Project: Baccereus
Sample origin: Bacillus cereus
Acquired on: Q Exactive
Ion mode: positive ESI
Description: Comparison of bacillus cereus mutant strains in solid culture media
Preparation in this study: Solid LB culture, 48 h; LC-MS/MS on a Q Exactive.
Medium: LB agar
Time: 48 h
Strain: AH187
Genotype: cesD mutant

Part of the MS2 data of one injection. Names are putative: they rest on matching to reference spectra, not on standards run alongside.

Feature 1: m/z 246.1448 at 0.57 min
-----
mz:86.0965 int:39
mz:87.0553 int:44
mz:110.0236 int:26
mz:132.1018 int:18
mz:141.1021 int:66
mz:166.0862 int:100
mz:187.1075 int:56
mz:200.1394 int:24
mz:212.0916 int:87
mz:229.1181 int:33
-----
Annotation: The ion is C10H20N3O4+. Class: Carboxylic acids and derivatives.
Peak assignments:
- 86.0965 C5H12N+
- 87.0553 C3H7N2O+
- 110.0236 C5H4NO2+
- 132.1018 C6H14NO2+
- 141.1021 C7H13N2O+
- 166.0862 C9H12NO2+ (loss of CH8N2O2)
- 187.1075 C8H15N2O3+ (loss of C2H5NO)
- 200.1394 C9H18N3O2+ (loss of CH2O2)
- 229.1181 C10H17N2O4+ (loss of NH3)

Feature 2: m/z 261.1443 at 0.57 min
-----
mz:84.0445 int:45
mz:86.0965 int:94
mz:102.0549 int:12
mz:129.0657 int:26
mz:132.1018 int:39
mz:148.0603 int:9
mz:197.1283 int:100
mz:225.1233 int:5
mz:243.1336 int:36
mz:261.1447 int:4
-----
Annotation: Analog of 2-(3-carboxypropanoylamino)-3-methylpentanoic acid (CCC(C)C(NC(=O)CCC(=O)O)C(=O)O); mass difference +29.0265, +CH3N. Formula C11H20N2O5, [M+H]+. The link is tentative.
Peak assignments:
- 84.0445 C4H6NO+
- 86.0965 C5H12N+
- 102.0549 C4H8NO2+
- 129.0657 C5H9N2O2+
- 132.1018 C6H14NO2+
- 197.1283 C10H17N2O2+ (loss of CH2O2 + H2O)
- 243.1336 C11H19N2O4+ (loss of H2O)
- 261.1447 C11H21N2O5+ (precursor)

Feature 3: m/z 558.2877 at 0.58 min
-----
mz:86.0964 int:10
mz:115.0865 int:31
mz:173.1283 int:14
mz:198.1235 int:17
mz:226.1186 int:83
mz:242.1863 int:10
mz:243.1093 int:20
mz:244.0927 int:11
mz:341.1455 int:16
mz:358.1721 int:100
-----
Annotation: Ion C23H40N7O9+, likely [M+H]+ of C23H39N7O9; structure open.
Peak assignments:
- 86.0964 C5H12N+
- 115.0865 C5H11N2O+
- 173.1283 C8H17N2O2+
- 198.1235 C9H16N3O2+
- 226.1186 C10H16N3O3+
- 242.1863 C12H24N3O2+
- 243.1093 C9H15N4O4+
- 341.1455 C14H21N4O6+
- 358.1721 C14H24N5O6+
Structure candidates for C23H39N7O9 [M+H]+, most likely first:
- CC(C)CC(NC(=O)C(N)CO)C(=O)N1CCCC1C(=O)NC(CCC(N)=O)C(=O)NC(CC(N)=O)C(=O)O, p=16%
- CCC(C)C(NC(=O)C(N)CO)C(=O)N1CCCC1C(=O)NC(CCC(N)=O)C(=O)NC(CC(N)=O)C(=O)O (in silico), p=9%
- none of these, p=75%

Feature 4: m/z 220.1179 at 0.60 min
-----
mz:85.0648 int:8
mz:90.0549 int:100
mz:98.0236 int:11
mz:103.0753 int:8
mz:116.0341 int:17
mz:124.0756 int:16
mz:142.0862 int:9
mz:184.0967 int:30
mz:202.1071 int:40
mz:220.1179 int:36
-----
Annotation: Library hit: pantothenic acid; C9H17NO5; [M+H]+; CC(C)(CO)C(O)C(=O)NCCC(=O)O.
Peak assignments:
- 85.0648 C5H9O+
- 90.0549 C3H8NO2+
- 98.0236 C4H4NO2+
- 103.0753 C5H11O2+
- 116.0341 C4H6NO3+
- 124.0756 C7H10NO+ (loss of C2H8O4)
- 142.0862 C7H12NO2+ (loss of C2H6O3)
- 184.0967 C9H14NO3+ (loss of 2 H2O)
- 202.1071 C9H16NO4+ (loss of H2O)
- 220.1179 C9H18NO5+ (precursor)

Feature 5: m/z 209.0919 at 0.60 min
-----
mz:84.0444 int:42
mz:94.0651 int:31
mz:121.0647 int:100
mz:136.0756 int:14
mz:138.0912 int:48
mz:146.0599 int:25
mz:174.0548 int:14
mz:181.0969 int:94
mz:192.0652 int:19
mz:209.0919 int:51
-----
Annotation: The ion is C10H13N2O3+.
Peak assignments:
- 84.0444 C4H6NO+
- 94.0651 C6H8N+
- 121.0647 C8H9O+ (loss of C2H4N2O2)
- 136.0756 C8H10NO+ (loss of C2H3NO2)
- 138.0912 C8H12NO+ (loss of C2HNO2)
- 146.0599 C9H8NO+ (loss of CH5NO2)
- 174.0548 C10H8NO2+ (loss of H2O + NH3)
- 181.0969 C9H13N2O2+ (loss of CO)
- 192.0652 C10H10NO3+ (loss of NH3)
- 209.0919 C10H13N2O3+ (precursor)

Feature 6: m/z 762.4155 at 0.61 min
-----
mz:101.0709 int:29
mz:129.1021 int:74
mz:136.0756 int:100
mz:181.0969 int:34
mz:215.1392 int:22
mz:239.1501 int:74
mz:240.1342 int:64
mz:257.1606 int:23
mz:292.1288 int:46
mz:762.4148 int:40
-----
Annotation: Ion C35H56N9O10+, likely [M+H]+ of C35H55N9O10; structure open.
Peak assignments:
- 101.0709 C4H9N2O+
- 129.1021 C6H13N2O+
- 136.0756 C8H10NO+
- 181.0969 C9H13N2O2+
- 215.1392 C10H19N2O3+
- 240.1342 C11H18N3O3+
- 257.1606 C11H21N4O3+
- 762.4148 C35H56N9O10+ (precursor)
Structure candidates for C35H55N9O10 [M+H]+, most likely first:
- CC(C)C(NC(=O)C1CCCN1C(=O)C(CCCCN)NC(=O)C(CCC(N)=O)NC(=O)C(CCC(N)=O)NC(=O)C(N)Cc1ccc(O)cc1)C(=O)O (in silico), p=21%
- none of these, p=79%

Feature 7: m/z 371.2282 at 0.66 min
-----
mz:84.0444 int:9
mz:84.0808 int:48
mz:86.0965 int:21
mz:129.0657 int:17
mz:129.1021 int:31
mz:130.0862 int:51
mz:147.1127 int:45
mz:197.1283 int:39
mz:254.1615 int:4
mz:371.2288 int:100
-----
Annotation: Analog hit: PyroGlu-Pro-Lys | NCCCCC(NC(=O)C1CCCN1C(=O)C1CCC(=O)N1)C(=O)O | [M+H]+ | delta +16.0313 | +CH4. Ion C17H31N4O5+, neutral C17H30N4O5. Treat the relationship as a lead only.
Peak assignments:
- 84.0444 C4H6NO+
- 84.0808 C5H10N+
- 86.0965 C5H12N+
- 129.1021 C6H13N2O+
- 130.0862 C6H12NO2+
- 147.1127 C6H15N2O2+
- 197.1283 C10H17N2O2+
- 371.2288 C17H31N4O5+ (precursor)

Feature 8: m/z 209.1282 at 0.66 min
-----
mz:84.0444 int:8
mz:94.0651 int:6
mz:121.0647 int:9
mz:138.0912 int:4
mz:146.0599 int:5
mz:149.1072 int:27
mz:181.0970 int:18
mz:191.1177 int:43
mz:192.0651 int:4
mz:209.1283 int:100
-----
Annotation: The ion is C11H17N2O2+.
Peak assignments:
- 84.0444 C4H6NO+
- 94.0651 C6H8N+
- 121.0647 C8H9O+ (loss of C3H8N2O)
- 138.0912 C8H12NO+ (loss of C3H5NO)
- 146.0599 C9H8NO+ (loss of C2H9NO)
- 149.1072 C9H13N2+ (loss of C2H4O2)
- 181.0970 C9H13N2O2+ (loss of C2H4)
- 191.1177 C11H15N2O+ (loss of H2O)
- 209.1283 C11H17N2O2+ (precursor)

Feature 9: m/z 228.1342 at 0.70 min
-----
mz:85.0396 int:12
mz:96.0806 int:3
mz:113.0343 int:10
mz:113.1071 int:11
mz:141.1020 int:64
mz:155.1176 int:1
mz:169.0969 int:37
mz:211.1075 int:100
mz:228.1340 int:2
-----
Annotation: The ion is C10H18N3O3+.
Peak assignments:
- 85.0396 C3H5N2O+
- 113.0343 C4H5N2O2+
- 113.1071 C6H13N2+
- 141.1020 C7H13N2O+ (loss of C3H5NO2)
- 169.0969 C8H13N2O2+ (loss of C2H5NO)
- 211.1075 C10H15N2O3+ (loss of NH3)
- 228.1340 C10H18N3O3+ (precursor)

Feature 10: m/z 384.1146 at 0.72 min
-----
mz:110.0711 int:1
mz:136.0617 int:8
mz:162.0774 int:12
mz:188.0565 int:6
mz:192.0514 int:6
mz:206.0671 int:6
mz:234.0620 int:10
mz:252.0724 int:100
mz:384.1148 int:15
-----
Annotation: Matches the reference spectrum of S-N6-succinyladenosine. Formula C14H17N5O8, ion [M+H]+, structure O=C(O)CC(Nc1ncnc2c1ncn2C1OC(CO)C(O)C1O)C(=O)O.
Peak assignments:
- 136.0617 C5H6N5+ protonated adenine
- 162.0774 C7H8N5+
- 188.0565 C8H6N5O+
- 192.0514 C7H6N5O2+
- 206.0671 C8H8N5O2+
- 252.0724 C9H10N5O4+
- 384.1148 C14H18N5O8+ (precursor)

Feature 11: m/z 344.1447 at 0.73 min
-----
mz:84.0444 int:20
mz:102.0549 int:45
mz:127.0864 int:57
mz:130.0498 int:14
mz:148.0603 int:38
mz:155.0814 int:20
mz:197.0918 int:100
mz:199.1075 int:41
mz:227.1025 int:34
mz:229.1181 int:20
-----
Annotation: Ion C14H22N3O7+, likely [M+H]+ of C14H21N3O7; structure open.
Peak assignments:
- 84.0444 C4H6NO+
- 102.0549 C4H8NO2+
- 127.0864 C6H11N2O+
- 130.0498 C5H8NO3+
- 148.0603 C5H10NO4+
- 155.0814 C7H11N2O2+
- 197.0918 C9H13N2O3+
- 199.1075 C9H15N2O3+
- 227.1025 C10H15N2O4+
- 229.1181 C10H17N2O4+

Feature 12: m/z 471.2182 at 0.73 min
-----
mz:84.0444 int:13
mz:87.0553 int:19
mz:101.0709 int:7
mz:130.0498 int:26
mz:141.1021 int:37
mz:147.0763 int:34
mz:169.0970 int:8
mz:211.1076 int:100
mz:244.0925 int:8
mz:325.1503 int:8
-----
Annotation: Ion C19H31N6O8+, likely [M+H]+ of C19H30N6O8; structure open. Class: Carboxylic acids and derivatives.
Peak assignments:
- 84.0444 C4H6NO+
- 87.0553 C3H7N2O+
- 101.0709 C4H9N2O+
- 130.0498 C5H8NO3+
- 141.1021 C7H13N2O+
- 147.0763 C5H11N2O3+
- 169.0970 C8H13N2O2+
- 211.1076 C10H15N2O3+
- 244.0925 C9H14N3O5+
- 325.1503 C14H21N4O5+

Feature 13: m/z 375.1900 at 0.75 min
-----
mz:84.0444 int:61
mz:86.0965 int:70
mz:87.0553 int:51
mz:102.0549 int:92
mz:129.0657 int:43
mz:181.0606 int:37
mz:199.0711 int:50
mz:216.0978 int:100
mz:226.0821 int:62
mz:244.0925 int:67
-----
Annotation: Ion C15H27N4O7+, likely [M+H]+ of C15H26N4O7; structure open.
Peak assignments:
- 84.0444 C4H6NO+
- 86.0965 C5H12N+
- 87.0553 C3H7N2O+
- 102.0549 C4H8NO2+
- 129.0657 C5H9N2O2+
- 181.0606 C8H9N2O3+
- 199.0711 C8H11N2O4+
- 216.0978 C8H14N3O4+
- 226.0821 C9H12N3O4+
- 244.0925 C9H14N3O5+
Structure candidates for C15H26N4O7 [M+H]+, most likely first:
- Asn-Glu-Ile, CCC(C)C(NC(=O)C(CCC(=O)O)NC(=O)C(N)CC(N)=O)C(=O)O, p=9%
- Asn-Glu-Leu, CC(C)CC(NC(=O)C(CCC(=O)O)NC(=O)C(N)CC(N)=O)C(=O)O, p=6%
- none of these, p=85%

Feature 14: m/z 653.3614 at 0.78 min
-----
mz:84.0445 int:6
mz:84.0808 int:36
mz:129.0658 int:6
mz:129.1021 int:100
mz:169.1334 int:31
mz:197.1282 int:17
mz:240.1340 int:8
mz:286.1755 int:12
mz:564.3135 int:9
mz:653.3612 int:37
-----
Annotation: Ion C29H49N8O9+, likely [M+H]+ of C29H48N8O9; structure open.
Peak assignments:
- 84.0445 C4H6NO+
- 84.0808 C5H10N+
- 129.0658 C5H9N2O2+
- 129.1021 C6H13N2O+
- 169.1334 C9H17N2O+
- 197.1282 C10H17N2O2+
- 240.1340 C11H18N3O3+
- 564.3135 C26H42N7O7+ (loss of C3H7NO2)
- 653.3612 C29H49N8O9+ (precursor)
Structure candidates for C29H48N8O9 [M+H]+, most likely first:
- CC(NC(=O)C(NC(=O)C1CCCN1C(=O)C(CCCCN)NC(=O)C(CCC(N)=O)NC(=O)C1CCC(=O)N1)C(C)C)C(=O)O (in silico), p=10%
- none of these, p=90%

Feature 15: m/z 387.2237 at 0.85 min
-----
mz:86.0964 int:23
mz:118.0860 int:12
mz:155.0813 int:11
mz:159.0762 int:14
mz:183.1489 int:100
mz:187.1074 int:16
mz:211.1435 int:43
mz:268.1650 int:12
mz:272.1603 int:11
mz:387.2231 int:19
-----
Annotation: Ion C17H31N4O6+, likely [M+H]+ of C17H30N4O6; structure open.
Peak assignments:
- 86.0964 C5H12N+
- 118.0860 C5H12NO2+
- 155.0813 C7H11N2O2+
- 159.0762 C6H11N2O3+
- 183.1489 C10H19N2O+
- 187.1074 C8H15N2O3+
- 211.1435 C11H19N2O2+
- 268.1650 C13H22N3O3+
- 272.1603 C12H22N3O4+
- 387.2231 C17H31N4O6+ (precursor)
Structure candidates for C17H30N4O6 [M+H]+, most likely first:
- CC(C)CC(NC(=O)C1CCCN1)C(=O)NCC(=O)NC(C(=O)O)C(C)O (in silico), p=13%
- CCC(C)C(NC(=O)C1CCCN1)C(=O)NCC(=O)NC(C(=O)O)C(C)O (in silico), p=7%
- none of these, p=80%

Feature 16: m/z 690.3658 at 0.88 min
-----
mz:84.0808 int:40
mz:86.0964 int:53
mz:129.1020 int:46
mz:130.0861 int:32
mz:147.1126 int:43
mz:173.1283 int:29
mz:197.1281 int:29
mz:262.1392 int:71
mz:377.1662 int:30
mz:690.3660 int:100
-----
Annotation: Ion C29H52N7O12+, likely [M+H]+ of C29H51N7O12; structure open.
Peak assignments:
- 84.0808 C5H10N+
- 86.0964 C5H12N+
- 129.1020 C6H13N2O+
- 130.0861 C6H12NO2+
- 147.1126 C6H15N2O2+
- 173.1283 C8H17N2O2+
- 197.1281 C10H17N2O2+
- 690.3660 C29H52N7O12+ (precursor)

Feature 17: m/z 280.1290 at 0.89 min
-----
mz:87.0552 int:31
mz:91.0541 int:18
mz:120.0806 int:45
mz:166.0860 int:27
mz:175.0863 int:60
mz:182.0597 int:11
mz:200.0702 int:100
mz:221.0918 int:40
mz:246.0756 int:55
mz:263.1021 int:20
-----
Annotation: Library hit: asparaginyl-phenylalanine; C13H17N3O4; [M+H]+; NC(=O)CC(N)C(=O)NC(Cc1ccccc1)C(=O)O.
Peak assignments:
- 87.0552 C3H7N2O+
- 91.0541 C7H7+ benzyl/tropylium
- 120.0806 C8H10N+ phenylalanine immonium
- 166.0860 C9H12NO2+
- 175.0863 C10H11N2O+
- 182.0597 C12H8NO+ (loss of CH10N2O3)
- 200.0702 C12H10NO2+ (loss of CH8N2O2)
- 221.0918 C11H13N2O3+ (loss of C2H5NO)
- 263.1021 C13H15N2O4+ (loss of NH3)

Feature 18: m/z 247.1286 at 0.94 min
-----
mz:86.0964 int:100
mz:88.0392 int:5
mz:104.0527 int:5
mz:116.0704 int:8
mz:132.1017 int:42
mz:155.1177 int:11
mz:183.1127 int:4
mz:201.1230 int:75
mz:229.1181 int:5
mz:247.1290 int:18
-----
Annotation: Ion C10H19N2O5+, likely [M+H]+ of C10H18N2O5; structure open.
Peak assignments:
- 86.0964 C5H12N+
- 88.0392 C3H6NO2+
- 116.0704 C5H10NO2+
- 132.1017 C6H14NO2+
- 155.1177 C8H15N2O+ (loss of C2H4O4)
- 183.1127 C9H15N2O2+ (loss of CH2O2 + H2O)
- 201.1230 C9H17N2O3+ (loss of CH2O2)
- 229.1181 C10H17N2O4+ (loss of H2O)
- 247.1290 C10H19N2O5+ (precursor)
Structure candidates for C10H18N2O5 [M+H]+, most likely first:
- beta-Aspartylleucine, CC(C)CC(NC(=O)CC(N)C(=O)O)C(=O)O, p=43%
- Asp-Ile, CCC(C)C(NC(=O)C(N)CC(=O)O)C(=O)O, p=3%
- none of these, p=54%

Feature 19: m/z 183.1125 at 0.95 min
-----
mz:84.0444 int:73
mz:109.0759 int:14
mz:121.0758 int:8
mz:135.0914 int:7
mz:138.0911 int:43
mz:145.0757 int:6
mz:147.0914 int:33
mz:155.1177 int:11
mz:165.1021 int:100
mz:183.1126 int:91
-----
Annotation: The ion is C9H15N2O2+. Possibly formed in the source.
Peak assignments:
- 84.0444 C4H6NO+ (loss of C5H9NO)
- 109.0759 C6H9N2+ (loss of C3H6O2)
- 121.0758 C7H9N2+ (loss of C2H6O2)
- 135.0914 C8H11N2+ (loss of CH4O2)
- 138.0911 C8H12NO+ (loss of CH3NO)
- 147.0914 C9H11N2+ (loss of 2 H2O)
- 155.1177 C8H15N2O+ (loss of CO)
- 165.1021 C9H13N2O+ (loss of H2O)
- 183.1126 C9H15N2O2+ (precursor)

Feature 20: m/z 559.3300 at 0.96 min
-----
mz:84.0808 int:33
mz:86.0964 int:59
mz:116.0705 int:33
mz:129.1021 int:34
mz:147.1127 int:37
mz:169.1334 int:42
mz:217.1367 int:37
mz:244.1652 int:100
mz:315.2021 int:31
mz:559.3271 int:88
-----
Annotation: Ion C25H47N6O6S+, likely [M+H]+ of C25H46N6O6S; structure open.
Peak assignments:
- 84.0808 C5H10N+
- 86.0964 C5H12N+
- 116.0705 C5H10NO2+
- 129.1021 C6H13N2O+
- 147.1127 C6H15N2O2+
- 169.1334 C9H17N2O+
- 217.1367 C10H21N2OS+
- 244.1652 C11H22N3O3+
- 315.2021 C14H27N4O4+
- 559.3271 C25H47N6O6S+ (precursor)

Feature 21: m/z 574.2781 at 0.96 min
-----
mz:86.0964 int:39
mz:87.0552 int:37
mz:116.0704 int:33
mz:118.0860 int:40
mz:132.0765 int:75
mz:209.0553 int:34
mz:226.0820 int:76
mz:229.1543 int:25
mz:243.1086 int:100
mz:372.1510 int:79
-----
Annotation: Ion C23H40N7O10+, likely [M+H]+ of C23H39N7O10; structure open.
Peak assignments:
- 86.0964 C5H12N+
- 87.0552 C3H7N2O+
- 116.0704 C5H10NO2+
- 118.0860 C5H12NO2+
- 132.0765 C4H10N3O2+
- 209.0553 C9H9N2O4+
- 229.1543 C11H21N2O3+
- 372.1510 C14H22N5O7+

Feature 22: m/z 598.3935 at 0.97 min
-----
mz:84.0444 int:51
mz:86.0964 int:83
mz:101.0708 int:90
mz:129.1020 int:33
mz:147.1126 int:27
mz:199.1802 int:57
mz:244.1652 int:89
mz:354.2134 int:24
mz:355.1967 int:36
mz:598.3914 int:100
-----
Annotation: Ion C28H52N7O7+, likely [M+H]+ of C28H51N7O7; structure open.
Peak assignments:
- 84.0444 C4H6NO+
- 86.0964 C5H12N+
- 101.0708 C4H9N2O+
- 129.1020 C6H13N2O+
- 147.1126 C6H15N2O2+
- 199.1802 C11H23N2O+
- 244.1652 C11H22N3O3+
- 354.2134 C16H28N5O4+
- 355.1967 C16H27N4O5+
- 598.3914 C28H52N7O7+ (precursor)

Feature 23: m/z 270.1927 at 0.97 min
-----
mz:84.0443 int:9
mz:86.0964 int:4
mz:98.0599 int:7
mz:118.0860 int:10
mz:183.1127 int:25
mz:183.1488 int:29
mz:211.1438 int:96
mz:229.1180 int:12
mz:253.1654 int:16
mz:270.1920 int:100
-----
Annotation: Ion C12H24N5O2+, likely [M+H]+ of C12H23N5O2; structure open.
Peak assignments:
- 84.0443 C4H6NO+
- 86.0964 C5H12N+
- 98.0599 C5H8NO+
- 118.0860 C5H12NO2+
- 183.1127 C9H15N2O2+ (loss of C3H9N3)
- 183.1488 C10H19N2O+ (loss of C2H5N3O)
- 211.1438 C11H19N2O2+ (loss of CH5N3)
- 253.1654 C12H21N4O2+ (loss of NH3)
- 270.1920 C12H24N5O2+ (precursor)
Structure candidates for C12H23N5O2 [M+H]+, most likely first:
- cyclo(L-Leu-Arg), CC(C)CC1NC(=O)C(CCCNC(=N)N)NC1=O, p=42%
- CCC(C)C1NC(=O)C(CCCNC(=N)N)NC1=O (in silico), p=8%
- none of these, p=50%

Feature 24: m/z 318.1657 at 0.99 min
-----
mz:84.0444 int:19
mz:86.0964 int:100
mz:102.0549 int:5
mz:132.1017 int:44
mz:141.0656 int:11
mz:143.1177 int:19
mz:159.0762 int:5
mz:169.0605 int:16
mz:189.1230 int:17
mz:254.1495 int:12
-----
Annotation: Ion C13H24N3O6+, likely [M+H]+ of C13H23N3O6; structure open. Class: Carboxylic acids and derivatives.
Peak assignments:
- 84.0444 C4H6NO+
- 86.0964 C5H12N+
- 102.0549 C4H8NO2+
- 132.1017 C6H14NO2+
- 141.0656 C6H9N2O2+
- 143.1177 C7H15N2O+
- 159.0762 C6H11N2O3+
- 169.0605 C7H9N2O3+
- 189.1230 C8H17N2O3+
- 254.1495 C12H20N3O3+ (loss of CH2O2 + H2O)
Structure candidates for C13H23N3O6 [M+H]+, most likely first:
- Glu-Gly-Leu, CC(C)CC(NC(=O)CNC(=O)C(N)CCC(=O)O)C(=O)O, p=16%
- Glu-Gly-Ile, CCC(C)C(NC(=O)CNC(=O)C(N)CCC(=O)O)C(=O)O, p=8%
- none of these, p=76%

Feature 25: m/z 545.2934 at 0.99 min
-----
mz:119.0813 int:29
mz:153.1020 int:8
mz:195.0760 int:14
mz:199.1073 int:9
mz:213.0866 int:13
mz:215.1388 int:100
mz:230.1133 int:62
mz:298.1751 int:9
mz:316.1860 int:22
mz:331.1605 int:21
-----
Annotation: Ion C23H41N6O9+, likely [M+H]+ of C23H40N6O9; structure open.
Peak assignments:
- 119.0813 C4H11N2O2+
- 153.1020 C8H13N2O+
- 195.0760 C9H11N2O3+
- 199.1073 C9H15N2O3+
- 213.0866 C9H13N2O4+
- 215.1388 C10H19N2O3+
- 230.1133 C9H16N3O4+
- 298.1751 C14H24N3O4+
- 316.1860 C14H26N3O5+
- 331.1605 C13H23N4O6+
Structure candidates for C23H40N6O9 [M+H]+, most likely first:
- CC(C)C(NC(=O)C1CCCN1C(=O)C(NC(=O)C(CCC(N)=O)NC(=O)C(N)C(C)O)C(C)O)C(=O)O (in silico), p=22%
- none of these, p=78%

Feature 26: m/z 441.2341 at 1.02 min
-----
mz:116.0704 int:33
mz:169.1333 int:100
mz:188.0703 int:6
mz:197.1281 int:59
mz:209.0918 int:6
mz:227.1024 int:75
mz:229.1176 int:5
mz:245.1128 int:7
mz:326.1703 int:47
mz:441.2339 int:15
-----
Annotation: Ion C20H33N4O7+, likely [M+H]+ of C20H32N4O7; structure open. Class: Polypeptides.
Peak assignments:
- 116.0704 C5H10NO2+
- 169.1333 C9H17N2O+
- 188.0703 C11H10NO2+
- 197.1281 C10H17N2O2+
- 209.0918 C10H13N2O3+
- 227.1024 C10H15N2O4+
- 229.1176 C10H17N2O4+
- 245.1128 C10H17N2O5+
- 326.1703 C15H24N3O5+
- 441.2339 C20H33N4O7+ (precursor)
Structure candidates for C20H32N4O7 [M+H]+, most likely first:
- CC(C)C(NC(=O)C1CCCN1)C(=O)NC(CCC(=O)O)C(=O)N1CCCC1C(=O)O (in silico), p=22%
- none of these, p=78%

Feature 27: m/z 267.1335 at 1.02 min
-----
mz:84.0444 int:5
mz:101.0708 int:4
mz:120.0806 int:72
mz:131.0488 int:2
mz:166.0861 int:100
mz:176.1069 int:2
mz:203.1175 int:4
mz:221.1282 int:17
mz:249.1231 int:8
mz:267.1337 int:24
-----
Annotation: The ion is C13H19N2O4+. Class: Carboxylic acids and derivatives.
Peak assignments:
- 84.0444 C4H6NO+
- 120.0806 C8H10N+
- 166.0861 C9H12NO2+
- 221.1282 C12H17N2O2+ (loss of CH2O2)
- 249.1231 C13H17N2O3+ (loss of H2O)
- 267.1337 C13H19N2O4+ (precursor)

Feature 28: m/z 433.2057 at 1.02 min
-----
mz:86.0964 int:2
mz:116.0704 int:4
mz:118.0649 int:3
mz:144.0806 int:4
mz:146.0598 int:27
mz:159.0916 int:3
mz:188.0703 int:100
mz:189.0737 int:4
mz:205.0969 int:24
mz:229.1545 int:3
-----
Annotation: Ion C21H29N4O6+, likely [M+H]+ of C21H28N4O6; structure open.
Peak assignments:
- 144.0806 C10H10N+
- 146.0598 C9H8NO+
- 188.0703 C11H10NO2+
- 205.0969 C11H13N2O2+

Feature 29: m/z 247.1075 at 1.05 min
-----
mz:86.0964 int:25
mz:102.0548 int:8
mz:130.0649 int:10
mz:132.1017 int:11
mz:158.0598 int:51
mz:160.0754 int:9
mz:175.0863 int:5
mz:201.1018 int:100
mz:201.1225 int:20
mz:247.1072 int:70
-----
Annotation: Ion C13H15N2O3+, likely [M+H]+ of C13H14N2O3; structure open.
Peak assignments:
- 102.0548 C4H8NO2+
- 130.0649 C9H8N+
- 158.0598 C10H8NO+ (loss of C3H7NO2)
- 160.0754 C10H10NO+ (loss of C3H5NO2)
- 175.0863 C10H11N2O+ (loss of C3H4O2)
- 201.1018 C12H13N2O+ (loss of CH2O2)
- 247.1072 C13H15N2O3+ (precursor)
Structure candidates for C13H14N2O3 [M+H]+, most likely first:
- CC1NC(C(=O)O)CC12C(=O)Nc1ccccc12 (in silico), p=13%
- none of these, p=87%

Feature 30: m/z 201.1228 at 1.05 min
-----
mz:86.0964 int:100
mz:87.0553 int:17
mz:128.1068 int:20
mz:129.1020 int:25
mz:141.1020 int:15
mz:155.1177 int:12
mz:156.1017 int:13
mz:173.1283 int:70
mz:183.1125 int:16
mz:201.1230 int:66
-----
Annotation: The ion is C9H17N2O3+. Possibly formed in the source.
Peak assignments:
- 86.0964 C5H12N+
- 87.0553 C3H7N2O+
- 128.1068 C7H14NO+ (loss of C2H3NO2)
- 129.1020 C6H13N2O+ (loss of C3H4O2)
- 141.1020 C7H13N2O+ (loss of C2H4O2)
- 155.1177 C8H15N2O+ (loss of CH2O2)
- 156.1017 C8H14NO2+ (loss of CH3NO)
- 173.1283 C8H17N2O2+ (loss of CO)
- 183.1125 C9H15N2O2+ (loss of H2O)
- 201.1230 C9H17N2O3+ (precursor)

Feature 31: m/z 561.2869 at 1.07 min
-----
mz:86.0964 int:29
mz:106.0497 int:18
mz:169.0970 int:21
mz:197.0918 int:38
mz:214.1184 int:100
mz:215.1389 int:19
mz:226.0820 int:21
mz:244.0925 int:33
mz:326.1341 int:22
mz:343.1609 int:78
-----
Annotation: Ion C23H41N6O10+, likely [M+H]+ of C23H40N6O10; structure open.
Peak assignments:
- 86.0964 C5H12N+
- 106.0497 C3H8NO3+
- 169.0970 C8H13N2O2+
- 197.0918 C9H13N2O3+
- 214.1184 C9H16N3O3+
- 215.1389 C10H19N2O3+
- 226.0820 C9H12N3O4+
- 244.0925 C9H14N3O5+
- 326.1341 C14H20N3O6+
Structure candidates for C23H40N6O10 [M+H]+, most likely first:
- CCC(C)C(NC(=O)C(CCC(=O)O)NC(=O)C(CC(N)=O)NC(=O)C(N)C(C)C)C(=O)NC(CO)C(=O)O (in silico), p=15%
- none of these, p=85%

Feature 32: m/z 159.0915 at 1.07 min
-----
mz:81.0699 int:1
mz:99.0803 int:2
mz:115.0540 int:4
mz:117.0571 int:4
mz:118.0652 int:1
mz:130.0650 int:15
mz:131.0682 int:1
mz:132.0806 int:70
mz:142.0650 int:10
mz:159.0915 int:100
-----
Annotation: Ion C10H11N2+, likely [M+H]+ of C10H10N2; structure open.
Peak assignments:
- 115.0540 C9H7+ (loss of CH4N2)
- 130.0650 C9H8N+ (loss of CH3N)
- 132.0806 C9H10N+ (loss of HCN)
- 142.0650 C10H8N+ (loss of NH3)
- 159.0915 C10H11N2+ (precursor)
Structure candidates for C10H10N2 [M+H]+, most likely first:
- 1,2,3,4-tetrahydropyrrolo[2,3-b]indole, c1ccc2c3c([nH]c2c1)NCC3, p=15%
- none of these, p=85%

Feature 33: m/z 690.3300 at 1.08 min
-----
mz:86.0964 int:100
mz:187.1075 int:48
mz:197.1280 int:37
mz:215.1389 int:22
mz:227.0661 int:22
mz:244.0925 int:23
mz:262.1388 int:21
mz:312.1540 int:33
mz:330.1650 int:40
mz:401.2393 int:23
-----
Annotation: Ion C28H48N7O13+, likely [M+H]+ of C28H47N7O13; structure open.
Peak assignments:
- 86.0964 C5H12N+
- 187.1075 C8H15N2O3+
- 197.1280 C10H17N2O2+
- 215.1389 C10H19N2O3+
- 262.1388 C10H20N3O5+
- 312.1540 C14H22N3O5+

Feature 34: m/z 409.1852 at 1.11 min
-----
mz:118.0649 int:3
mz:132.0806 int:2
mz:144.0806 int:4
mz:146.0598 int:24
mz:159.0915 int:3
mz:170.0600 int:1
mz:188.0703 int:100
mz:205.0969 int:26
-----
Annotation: The ion is C22H25N4O4+.
Peak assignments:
- 146.0598 C9H8NO+
- 188.0703 C11H10NO2+
- 205.0969 C11H13N2O2+
Structure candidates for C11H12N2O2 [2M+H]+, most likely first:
- Tryptophan, NC(Cc1c[nH]c2ccccc12)C(=O)O, p=30%
- none of these, p=70%

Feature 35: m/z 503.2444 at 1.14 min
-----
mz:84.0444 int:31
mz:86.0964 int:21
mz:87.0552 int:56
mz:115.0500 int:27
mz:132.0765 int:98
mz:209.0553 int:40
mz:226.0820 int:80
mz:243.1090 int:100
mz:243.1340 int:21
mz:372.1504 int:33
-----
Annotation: Ion C20H35N6O9+, likely [M+H]+ of C20H34N6O9; structure open.
Peak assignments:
- 84.0444 C4H6NO+
- 86.0964 C5H12N+
- 87.0552 C3H7N2O+
- 115.0500 C4H7N2O2+
- 132.0765 C4H10N3O2+
- 209.0553 C9H9N2O4+
- 226.0820 C9H12N3O4+
- 243.1090 C9H15N4O4+
- 372.1504 C14H22N5O7+
Structure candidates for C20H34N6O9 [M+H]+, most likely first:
- CC(C)CC(NC(=O)C(CCC(=O)O)NC(=O)C(CCC(N)=O)NC(=O)C(N)CC(N)=O)C(=O)O (in silico), p=8%
- CCC(C)C(NC(=O)C(CCC(=O)O)NC(=O)C(CCC(N)=O)NC(=O)C(N)CC(N)=O)C(=O)O (in silico), p=3%
- none of these, p=89%

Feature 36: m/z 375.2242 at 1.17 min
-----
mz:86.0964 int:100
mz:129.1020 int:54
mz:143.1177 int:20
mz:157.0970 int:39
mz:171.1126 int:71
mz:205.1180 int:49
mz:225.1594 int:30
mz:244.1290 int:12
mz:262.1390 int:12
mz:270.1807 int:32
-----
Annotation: Ion C16H31N4O6+, likely [M+H]+ of C16H30N4O6; structure open. Class: Polypeptides.
Peak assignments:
- 86.0964 C5H12N+
- 129.1020 C6H13N2O+
- 143.1177 C7H15N2O+
- 157.0970 C7H13N2O2+
- 171.1126 C8H15N2O2+
- 205.1180 C8H17N2O4+
- 225.1594 C12H21N2O2+
- 244.1290 C10H18N3O4+
- 262.1390 C10H20N3O5+
- 270.1807 C13H24N3O3+
Structure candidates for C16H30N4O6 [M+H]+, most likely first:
- CCC(C)C(N)C(=O)NCC(=O)NC(C(=O)NC(CO)C(=O)O)C(C)C (in silico), p=6%
- CC(C)CC(N)C(=O)NCC(=O)NC(C(=O)NC(CO)C(=O)O)C(C)C (in silico), p=5%
- none of these, p=89%

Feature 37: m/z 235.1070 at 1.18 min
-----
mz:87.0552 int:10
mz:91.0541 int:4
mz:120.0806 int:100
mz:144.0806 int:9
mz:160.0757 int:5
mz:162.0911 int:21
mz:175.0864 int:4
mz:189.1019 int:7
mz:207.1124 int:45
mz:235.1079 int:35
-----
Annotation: The ion is C12H15N2O3+.
Peak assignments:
- 87.0552 C3H7N2O+
- 91.0541 C7H7+
- 120.0806 C8H10N+
- 144.0806 C10H10N+ (loss of C2H5NO3)
- 160.0757 C10H10NO+ (loss of C2H5NO2)
- 162.0911 C10H12NO+ (loss of C2H3NO2)
- 189.1019 C11H13N2O+ (loss of CH2O2)
- 207.1124 C11H15N2O2+ (loss of CO)
- 235.1079 C12H15N2O3+ (precursor)

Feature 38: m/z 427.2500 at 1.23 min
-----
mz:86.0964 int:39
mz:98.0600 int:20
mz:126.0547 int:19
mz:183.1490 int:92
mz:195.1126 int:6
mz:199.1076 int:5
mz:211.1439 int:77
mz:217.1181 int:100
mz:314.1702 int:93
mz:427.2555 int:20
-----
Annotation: No confident match or formula.
